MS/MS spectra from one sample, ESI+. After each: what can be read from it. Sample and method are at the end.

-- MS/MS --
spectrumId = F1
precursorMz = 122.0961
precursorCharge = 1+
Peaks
41.038/0.01(C3H5+ loss of C5H7N) 53.037/0.14 62.981/0.03 77.036/0.05 79.054/0.17(C6H7+ loss of C2H5N)
81.070/0.05(C6H9+ loss of C2H3N) 95.085/0.02(C7H11+ loss of HCN) 106.066/0.11 107.072/0.14(C7H9N+•) 122.097/1.00(C8H12N+ (precursor))
Call: Composition C8H12N+; not identified further. Class: Pyridines and derivatives. RT 9.9 min.

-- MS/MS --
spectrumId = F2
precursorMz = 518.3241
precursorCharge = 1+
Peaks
86.095/0.04(C5H12N+) 104.107/0.77(C5H14NO+) 184.073/1.00(C5H15NO4P+) 500.314/0.20(C26H47NO6P+ loss of H2O) 518.324/0.73(C26H49NO7P+ (precursor))
Call: Lipid: LPC 18:3 (C26H48NO7P, [M+H]+). RT 9.9 min.

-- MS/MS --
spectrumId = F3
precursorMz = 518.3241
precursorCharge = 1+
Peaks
60.080/0.14(C3H10N+) 71.072/0.05 86.096/0.46(C5H12N+) 93.069/0.03 104.107/0.75(C5H14NO+)
125.000/0.24(C2H6O4P+) 166.063/0.10(C5H13NO3P+) 184.073/1.00(C5H15NO4P+)
Call: Level 3: LPC 18:3 | C26H48NO7P | [M+H]+. RT 9.9 min.

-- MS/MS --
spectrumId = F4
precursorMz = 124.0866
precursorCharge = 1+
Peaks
42.033/1.00(C2H4N+ loss of C4H6N2) 45.032/0.05 57.934/0.03 66.032/0.03 78.032/0.06
83.060/0.62(C4H7N2+ loss of C2H3N) 107.059/0.04 109.088/0.05 124.087/0.82(C6H10N3+ (precursor))
Call: Composition C6H10N3+; not identified further. RT 9.9 min.

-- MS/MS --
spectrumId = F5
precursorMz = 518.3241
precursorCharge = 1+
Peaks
60.081/0.17(C3H10N+) 86.097/0.60(C5H12N+) 104.107/0.79(C5H14NO+) 125.000/0.19(C2H6O4P+) 166.062/0.07(C5H13NO3P+)
184.074/1.00(C5H15NO4P+)
Call: Fragments are those of a lysophosphatidylcholine. Mass fits LPC 18:3, C26H48NO7P, as [M+H]+. RT 9.9 min.

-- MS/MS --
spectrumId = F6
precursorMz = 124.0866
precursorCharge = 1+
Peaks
42.033/0.96(C2H4N+ loss of C4H6N2) 55.934/0.09 56.057/0.04 66.034/0.06(C4H4N+ loss of C2H6N2) 80.049/0.05(C5H6N+ loss of CH4N2)
83.060/1.00(C4H7N2+ loss of C2H3N) 94.065/0.06 107.061/0.07(C6H7N2+ loss of NH3) 124.087/0.97(C6H10N3+ (precursor))
Call: Composition C6H10N3+; not identified further. RT 9.9 min.

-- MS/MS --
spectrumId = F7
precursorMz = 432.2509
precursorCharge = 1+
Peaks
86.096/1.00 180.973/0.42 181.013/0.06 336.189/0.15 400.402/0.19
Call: No confident match or formula. RT 9.9 min.

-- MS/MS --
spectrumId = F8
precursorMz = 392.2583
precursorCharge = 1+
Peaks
79.055/0.15(C6H7+) 133.065/0.30(C9H9O+) 145.102/0.21 147.081/0.18 225.164/0.24(C17H21+ loss of C9H13NO2)
227.142/0.21(C16H19O+ loss of C10H15NO) 241.158/0.18(C17H21O+ loss of C9H13NO) 243.174/0.31(C17H23O+ loss of C9H11NO) 263.179/0.29(C20H23+ loss of C6H11NO2) 277.160/0.14(C20H21O+ loss of C6H13NO)
281.191/0.31 289.195/0.19(C22H25+ loss of C4H9NO2) 329.225/0.19(C25H29+ loss of CH5NO2) 347.237/0.19(C25H31O+ loss of CH3NO) 357.223/0.52
374.249/0.65(C26H32NO+ loss of H2O) 375.233/1.00(C26H31O2+ loss of NH3) 392.258/0.83(C26H34NO2+ (precursor))
Call: Composition C26H34NO2+; not identified further. RT 10.0 min.

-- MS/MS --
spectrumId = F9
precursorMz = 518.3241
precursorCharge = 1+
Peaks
60.080/0.16(C3H10N+) 67.053/0.07(C5H7+) 86.096/0.66(C5H12N+) 104.107/1.00(C5H14NO+) 125.000/0.21(C2H6O4P+)
166.062/0.12(C5H13NO3P+) 184.073/0.96(C5H15NO4P+)
Call: Fragments are those of a lysophosphatidylcholine. Mass fits LPC 18:3, C26H48NO7P, as [M+H]+. RT 10.0 min.

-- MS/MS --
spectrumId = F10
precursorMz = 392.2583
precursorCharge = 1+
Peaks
131.049/0.23(C9H7O+) 133.065/0.35(C9H9O+) 147.081/0.14(C10H11O+) 209.132/0.14(C16H17+ loss of C10H17NO2) 223.148/0.32(C17H19+ loss of C9H15NO2)
225.164/0.17(C17H21+ loss of C9H13NO2) 237.164/0.14(C18H21+ loss of C8H13NO2) 241.157/0.14(C17H21O+ loss of C9H13NO) 243.174/0.14(C17H23O+ loss of C9H11NO) 263.179/0.22(C20H23+ loss of C6H11NO2)
281.190/0.23(C20H25O+ loss of C6H9NO) 289.195/0.16(C22H25+ loss of C4H9NO2) 329.227/0.20(C25H29+ loss of CH5NO2) 347.237/0.22(C25H31O+ loss of CH3NO) 357.221/0.40(C26H29O+ loss of H2O + NH3)
374.248/0.51(C26H32NO+ loss of H2O) 375.232/0.84(C26H31O2+ loss of NH3) 392.258/1.00(C26H34NO2+ (precursor))
Call: Composition C26H34NO2+; not identified further. RT 10.0 min.

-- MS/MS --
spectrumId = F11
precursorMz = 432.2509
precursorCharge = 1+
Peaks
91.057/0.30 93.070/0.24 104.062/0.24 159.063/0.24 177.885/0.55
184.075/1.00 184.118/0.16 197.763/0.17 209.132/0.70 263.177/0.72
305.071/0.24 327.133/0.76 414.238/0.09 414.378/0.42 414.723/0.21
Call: Not annotated. RT 10.0 min.

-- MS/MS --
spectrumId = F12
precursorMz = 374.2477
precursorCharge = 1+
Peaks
133.065/0.09(C9H9O+) 150.092/0.16(C9H12NO+) 169.101/0.06(C13H13+) 183.117/0.06(C14H15+ loss of C12H17NO) 185.133/0.08
195.116/0.08(C15H15+ loss of C11H17NO) 223.148/0.09(C17H19+ loss of C9H13NO) 225.163/0.18(C17H21+ loss of C9H11NO) 237.163/0.11(C18H21+ loss of C8H11NO) 238.171/0.09(C18H22+•)
261.163/0.11(C20H21+ loss of C6H11NO) 263.179/0.07(C20H23+ loss of C6H9NO) 275.180/0.10(C21H23+ loss of C5H9NO) 289.192/0.14 315.211/0.07(C24H27+ loss of C2H5NO)
329.227/0.23(C25H29+ loss of CH3NO) 357.221/0.24(C26H29O+ loss of NH3) 374.247/1.00(C26H32NO+ (precursor))
Call: Ion formula probably C26H32NO+. RT 10.0 min.

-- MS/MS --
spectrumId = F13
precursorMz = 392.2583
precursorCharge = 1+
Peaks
133.064/0.28(C9H9O+) 147.080/0.17(C10H11O+) 150.091/0.10(C9H12NO+) 223.148/0.22(C17H19+ loss of C9H15NO2) 225.163/0.22(C17H21+ loss of C9H13NO2)
237.164/0.16(C18H21+ loss of C8H13NO2) 243.173/0.30(C17H23O+ loss of C9H11NO) 249.163/0.13(C19H21+ loss of C7H13NO2) 261.163/0.13(C20H21+ loss of C6H13NO2) 263.178/0.15(C20H23+ loss of C6H11NO2)
281.189/0.17(C20H25O+ loss of C6H9NO) 289.194/0.20(C22H25+ loss of C4H9NO2) 329.226/0.27(C25H29+ loss of CH5NO2) 347.236/0.26(C25H31O+ loss of CH3NO) 357.221/0.44(C26H29O+ loss of H2O + NH3)
374.247/0.58(C26H32NO+ loss of H2O) 375.232/1.00(C26H31O2+ loss of NH3) 392.258/0.87(C26H34NO2+ (precursor))
Call: Composition C26H34NO2+; not identified further. RT 10.0 min.

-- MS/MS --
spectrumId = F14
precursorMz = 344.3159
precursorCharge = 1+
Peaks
60.045/0.23(C2H6NO+) 88.076/0.14(C4H10NO+) 282.280/0.16(C18H36NO+ loss of C2H6O2) 300.290/0.38(C18H38NO2+ loss of C2H4O) 326.306/0.02(C20H40NO2+ loss of H2O)
344.317/1.00(C20H42NO3+ (precursor))
Call: Composition C20H42NO3+; not identified further. RT 10.1 min.
Structure candidates for C20H41NO3 [M+H]+, most likely first: 4-(hydroxymethyl)-2-methyl-6-tetradecyl-1,3-oxazinan-5-ol, CCCCCCCCCCCCCCC1OC(C)NC(CO)C1O 39% | other 61%

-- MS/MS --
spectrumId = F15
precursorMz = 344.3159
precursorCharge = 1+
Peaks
56.049/0.03 57.070/0.07(C4H9+) 60.045/1.00(C2H6NO+) 88.076/0.46(C4H10NO+) 252.269/0.05(C17H34N+ loss of C3H8O3)
264.268/0.05(C18H34N+ loss of C2H8O3) 270.280/0.08(C17H36NO+ loss of C3H6O2) 282.280/0.41(C18H36NO+ loss of C2H6O2) 300.290/0.35(C18H38NO2+ loss of C2H4O) 344.317/0.06(C20H42NO3+ (precursor))
Call: Composition C20H42NO3+; not identified further. RT 10.1 min.
Structure candidates for C20H41NO3 [M+H]+, most likely first: 4-(hydroxymethyl)-2-methyl-6-tetradecyl-1,3-oxazinan-5-ol, CCCCCCCCCCCCCCC1OC(C)NC(CO)C1O 39% | other 61%

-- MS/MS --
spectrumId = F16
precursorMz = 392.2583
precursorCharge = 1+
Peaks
133.065/0.49(C9H9O+) 150.091/0.12(C9H12NO+) 223.148/0.17(C17H19+ loss of C9H15NO2) 225.164/0.19(C17H21+ loss of C9H13NO2) 237.164/0.13(C18H21+ loss of C8H13NO2)
241.158/0.18(C17H21O+ loss of C9H13NO) 243.174/0.35(C17H23O+ loss of C9H11NO) 253.195/0.12(C19H25+ loss of C7H9NO2) 255.174/0.12(C18H23O+ loss of C8H11NO) 263.179/0.17(C20H23+ loss of C6H11NO2)
281.190/0.19(C20H25O+ loss of C6H9NO) 289.195/0.10(C22H25+ loss of C4H9NO2) 329.226/0.22(C25H29+ loss of CH5NO2) 347.236/0.23(C25H31O+ loss of CH3NO) 357.222/0.33(C26H29O+ loss of H2O + NH3)
374.248/0.45(C26H32NO+ loss of H2O) 375.232/0.95(C26H31O2+ loss of NH3) 392.258/1.00(C26H34NO2+ (precursor))
Call: Composition C26H34NO2+; not identified further. RT 10.1 min.

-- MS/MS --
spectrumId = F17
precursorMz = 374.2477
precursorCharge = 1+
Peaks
95.085/0.04(C7H11+) 133.065/0.09(C9H9O+) 150.091/0.11(C9H12NO+) 185.133/0.10(C14H17+ loss of C12H15NO) 223.148/0.21(C17H19+ loss of C9H13NO)
225.163/0.16(C17H21+ loss of C9H11NO) 227.179/0.06(C17H23+ loss of C9H9NO) 235.147/0.06(C18H19+ loss of C8H13NO) 237.165/0.07(C18H21+ loss of C8H11NO) 249.164/0.05(C19H21+ loss of C7H11NO)
253.196/0.07(C19H25+ loss of C7H7NO) 263.180/0.09(C20H23+ loss of C6H9NO) 275.179/0.06(C21H23+ loss of C5H9NO) 289.196/0.12 315.212/0.07
329.226/0.19(C25H29+ loss of CH3NO) 357.221/0.28(C26H29O+ loss of NH3) 374.248/1.00(C26H32NO+ (precursor))
Call: Ion formula probably C26H32NO+. RT 10.1 min.

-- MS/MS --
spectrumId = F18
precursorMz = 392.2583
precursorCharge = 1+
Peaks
131.049/0.12(C9H7O+) 133.064/0.28(C9H9O+) 147.080/0.10(C10H11O+) 150.091/0.21(C9H12NO+) 187.148/0.16(C14H19+)
223.148/0.14(C17H19+ loss of C9H15NO2) 225.164/0.11(C17H21+ loss of C9H13NO2) 243.174/0.45(C17H23O+ loss of C9H11NO) 255.175/0.14(C18H23O+ loss of C8H11NO) 263.179/0.21(C20H23+ loss of C6H11NO2)
281.190/0.23(C20H25O+ loss of C6H9NO) 289.195/0.15(C22H25+ loss of C4H9NO2) 329.226/0.31(C25H29+ loss of CH5NO2) 347.237/0.20(C25H31O+ loss of CH3NO) 357.222/0.34(C26H29O+ loss of H2O + NH3)
374.247/0.50(C26H32NO+ loss of H2O) 375.232/0.91(C26H31O2+ loss of NH3) 392.259/1.00(C26H34NO2+ (precursor))
Call: Composition C26H34NO2+; not identified further. RT 10.1 min.

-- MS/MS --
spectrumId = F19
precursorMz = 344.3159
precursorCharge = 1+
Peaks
60.044/0.26(C2H6NO+) 88.076/0.15(C4H10NO+) 90.055/0.02 178.053/0.01 255.174/0.02
282.279/0.14(C18H36NO+ loss of C2H6O2) 300.290/0.44(C18H38NO2+ loss of C2H4O) 326.303/0.04(C20H40NO2+ loss of H2O) 344.315/1.00(C20H42NO3+ (precursor))
Call: Composition C20H42NO3+; not identified further. RT 10.1 min.
Structure candidates for C20H41NO3 [M+H]+, most likely first: 4-(hydroxymethyl)-2-methyl-6-tetradecyl-1,3-oxazinan-5-ol, CCCCCCCCCCCCCCC1OC(C)NC(CO)C1O 39% | other 61%

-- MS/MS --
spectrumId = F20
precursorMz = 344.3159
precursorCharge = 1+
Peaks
56.049/0.10(C3H6N+) 60.044/1.00(C2H6NO+) 83.084/0.03 85.101/0.03 86.060/0.10(C4H8NO+)
88.076/0.44(C4H10NO+) 95.085/0.06(C7H11+) 96.080/0.04 97.100/0.04(C7H13+) 238.255/0.03
252.267/0.05(C17H34N+ loss of C3H8O3) 254.283/0.05(C17H36N+ loss of C3H6O3) 264.267/0.03 270.277/0.03 282.278/0.40(C18H36NO+ loss of C2H6O2)
300.289/0.30(C18H38NO2+ loss of C2H4O) 326.302/0.07
Call: Composition C20H42NO3+; not identified further. RT 10.1 min.
Structure candidates for C20H41NO3 [M+H]+, most likely first: 4-(hydroxymethyl)-2-methyl-6-tetradecyl-1,3-oxazinan-5-ol, CCCCCCCCCCCCCCC1OC(C)NC(CO)C1O 39% | other 61%

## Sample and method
Source: Aspergillus section Flavi
Mass spectrometer: Agilent Quadrupole Time-of-Flight LC/MS
Preparation in this study: Three-point inoculation on CYA, 7 days at 25 C in the dark; plugs extracted with isopropanol:ethyl acetate (1:3) with 1% formic acid, sonicated, dried, redissolved in methanol; Agilent QTOF LC-MS/MS, positive ESI.
Time: 7 days
Medium: Czapek yeast agar (CYA)
Material: agar culture plugs
Extract: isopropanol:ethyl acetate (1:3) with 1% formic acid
Title: Chemodiversity in Aspergillus section Flavi
